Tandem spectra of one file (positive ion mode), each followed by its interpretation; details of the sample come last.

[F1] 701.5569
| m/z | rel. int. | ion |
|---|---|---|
| 643.4188 | 22 |  |
| 519.4288 | 44 | C28H60N2O4P+ loss of C11H18O2 |
| 518.4257 | 26 |  |
| 497.4484 | 38 |  |
| 185.0770 | 105 |  |
| 184.0734 | 999 | C5H15NO4P+ |
| 146.9819 | 111 |  |
ID: Lipid SM 34:2;O2 (C39H77N2O6P, [M+H]+); chains and positions are not fixed. Estimated probability 0.97. Observed at 2719 s.

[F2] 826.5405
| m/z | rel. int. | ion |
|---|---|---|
| 226.0212 | 33 |  |
| 185.9888 | 25 |  |
| 184.0734 | 999 | C5H15NO4P+ |
| 167.9798 | 105 |  |
| 125.0000 | 58 | C2H6O4P+ |
ID: Fragments are those of a phosphatidylcholine. Mass fits PC 40:10, C48H76NO8P, as [M+H]+. Only the total of carbons and double bonds is known. Observed at 2458 s.

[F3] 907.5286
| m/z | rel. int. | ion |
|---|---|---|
| 665.5105 | 23 |  |
| 647.5009 | 157 |  |
| 625.5188 | 136 |  |
| 339.2894 | 57 | C21H39O3+ |
| 283.0190 | 999 | C6H13NaO9P+ |
| 265.0085 | 39 |  |
| 203.0526 | 25 |  |
ID: Likely formula C47H81O13P ([M+Na]+, ion C47H81NaO13P+). Likely class: Glycerophospholipids. Estimated probability 0.98. Observed at 2660 s.

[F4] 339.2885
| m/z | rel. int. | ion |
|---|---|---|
| 339.2896 | 999 | precursor |
| 265.2527 | 56 | C18H33O+ loss of C3H6O2 |
| 247.2420 | 47 | C18H31+ loss of C3H8O3 |
| 149.1326 | 74 | C11H17+ loss of C10H22O3 |
| 135.1169 | 118 | C10H15+ |
| 121.1012 | 119 | C9H13+ |
| 111.1167 | 60 | C8H15+ |
| 109.1011 | 82 | C8H13+ |
| 97.1009 | 114 | C7H13+ |
| 95.0853 | 114 | C7H11+ |
ID: Composition C21H39O3+; not identified further. Estimated probability 1.00. Observed at 2550 s.

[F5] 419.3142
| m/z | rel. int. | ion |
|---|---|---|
| 166.0872 | 60 |  |
| 153.0545 | 175 | C8H9O3+ |
| 150.0637 | 61 |  |
| 149.0598 | 999 | C9H9O2+ |
| 149.0234 | 740 | C8H5O3+ |
| 123.1172 | 38 |  |
| 123.0807 | 78 | C8H11O+ |
| 121.0280 | 66 | C7H5O2+ |
| 109.1011 | 56 | C8H13+ |
| 95.0490 | 84 | C6H7O+ |
ID: Likely formula C26H42O4 ([M+H]+, ion C26H43O4+). Likely class: Benzene and substituted derivatives. Estimated probability 0.93. Observed at 2606 s.
Structure candidates for C26H42O4 [M+H]+, most likely first: Diisononyl phthalate, CC(C)CCCCCCOC(=O)c1ccccc1C(=O)OCCCCCCC(C)C (0.24); 2-(16-methylheptadecoxycarbonyl)benzoic acid, CC(C)CCCCCCCCCCCCCCCOC(=O)c1ccccc1C(=O)O (0.07); 2-octadecoxycarbonylbenzoic acid, CCCCCCCCCCCCCCCCCCOC(=O)c1ccccc1C(=O)O (0.06); Octyl decyl phthalate, CCCCCCCCCCOC(=O)c1ccccc1C(=O)OCCCCCCCC (0.04); bis(2,3-dimethylheptan-2-yl) benzene-1,2-dicarboxylate, CCCCC(C)C(C)(C)OC(=O)c1ccccc1C(=O)OC(C)(C)C(C)CCCC (0.03); not listed (0.56)

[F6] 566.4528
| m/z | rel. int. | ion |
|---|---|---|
| 566.4545 | 565 | precursor |
| 505.3029 | 107 |  |
| 184.0733 | 198 | C5H15NO4P+ |
| 167.9799 | 43 |  |
| 124.9999 | 28 |  |
| 104.1069 | 999 | C5H14NO+ |
ID: Likely formula C30H64NO6P ([M+H]+, ion C30H65NO6P+). Estimated probability 0.99. Observed at 2463 s.

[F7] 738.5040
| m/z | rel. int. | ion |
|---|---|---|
| 720.4746 | 691 | C41H69O8P+• |
| 638.4637 | 241 |  |
| 597.4910 | 481 |  |
| 515.4014 | 435 |  |
| 498.3547 | 204 | C24H53NO7P+ |
| 446.3237 | 400 |  |
| 398.2281 | 49 |  |
| 375.2413 | 999 | C22H33NO4+• |
| 364.2941 | 307 |  |
| 279.2457 | 86 |  |
ID: [M+H]+ of PE 36:5, C41H72NO8P (rule-based lipid annotation). Sum composition; the individual chains are not resolved. Observed at 2504 s.

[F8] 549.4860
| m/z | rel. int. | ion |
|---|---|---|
| 549.4876 | 999 | precursor |
| 437.2243 | 177 |  |
| 219.2108 | 158 | C16H27+ |
| 137.1326 | 144 | C10H17+ |
| 135.1169 | 284 | C10H15+ |
| 123.1168 | 238 | C9H15+ |
| 121.1013 | 319 | C9H13+ |
| 109.1011 | 324 | C8H13+ |
| 97.1010 | 184 | C7H13+ |
| 95.0854 | 483 | C7H11+ |
ID: Composition C35H65O4+; not identified further. Likely class: Glycerolipids. Estimated probability 0.99. Observed at 2638 s.

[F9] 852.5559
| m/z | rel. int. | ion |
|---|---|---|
| 818.0804 | 75 |  |
| 806.4615 | 101 |  |
| 792.4778 | 139 |  |
| 765.4462 | 309 | C45H66O8P+ loss of C5H13N |
| 538.3731 | 59 |  |
| 527.3270 | 60 | C32H48O4P+ |
| 514.1757 | 66 |  |
| 286.9914 | 143 |  |
| 192.1714 | 61 |  |
| 184.0733 | 999 | C5H15NO4P+ |
ID: [M+H]+ of PC 42:11, C50H78NO8P (rule-based lipid annotation). Observed at 2564 s.

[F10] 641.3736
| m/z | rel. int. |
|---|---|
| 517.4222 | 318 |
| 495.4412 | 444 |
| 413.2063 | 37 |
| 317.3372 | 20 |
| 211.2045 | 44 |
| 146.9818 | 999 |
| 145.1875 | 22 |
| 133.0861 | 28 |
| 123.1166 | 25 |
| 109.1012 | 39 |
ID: No confident match or formula. Observed at 2706 s.

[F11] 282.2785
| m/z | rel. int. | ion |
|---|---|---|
| 282.2792 | 999 | precursor |
| 265.2527 | 379 | C18H33O+ loss of NH3 |
| 247.2423 | 550 | C18H31+ loss of H2O + NH3 |
| 149.1326 | 244 | C11H17+ loss of C7H19NO |
| 135.1168 | 295 | C10H15+ loss of C8H21NO |
| 121.1012 | 205 | C9H13+ loss of C9H23NO |
| 114.0914 | 248 | C6H12NO+ loss of C12H24 |
| 111.1167 | 251 | C8H15+ loss of C10H21NO |
| 97.1010 | 378 | C7H13+ loss of C11H23NO |
| 95.0853 | 228 | C7H11+ loss of C11H25NO |
ID: Lipid FA 18:1 amide (C18H35NO, [M+H]+), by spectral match. Double-bond position and branching are not determined. (fatty acid amide). Observed at 2571 s.

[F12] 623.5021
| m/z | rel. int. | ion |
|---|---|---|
| 623.5047 | 999 | precursor |
| 145.1013 | 261 | C11H13+ |
| 131.0857 | 342 | C10H11+ |
| 119.0856 | 357 | C9H11+ |
| 117.0698 | 216 | C9H9+ |
| 109.1009 | 323 | C8H13+ |
| 105.0699 | 236 | C8H9+ |
| 95.0852 | 551 | C7H11+ |
| 93.0697 | 371 | C7H9+ |
| 91.0539 | 344 | C7H7+ |
ID: Likely formula C41H68O5 ([M+H-H2O]+, ion C41H67O4+). Likely class: Glycerolipids. Estimated probability 0.96. Observed at 2544 s.

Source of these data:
Species: Homo sapiens
Acquired on: LTQ Orbitrap Velos
Preparation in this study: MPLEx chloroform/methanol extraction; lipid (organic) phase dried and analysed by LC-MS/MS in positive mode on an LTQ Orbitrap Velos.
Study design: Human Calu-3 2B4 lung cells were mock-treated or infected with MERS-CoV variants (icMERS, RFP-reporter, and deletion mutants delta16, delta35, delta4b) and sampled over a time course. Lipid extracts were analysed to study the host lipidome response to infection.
Method: lipidomics, positive mode
Treatment: MERS-CoV delta16 mutant infection
Time: 0 hours
Material: Calu-3 2B4 cells
Study: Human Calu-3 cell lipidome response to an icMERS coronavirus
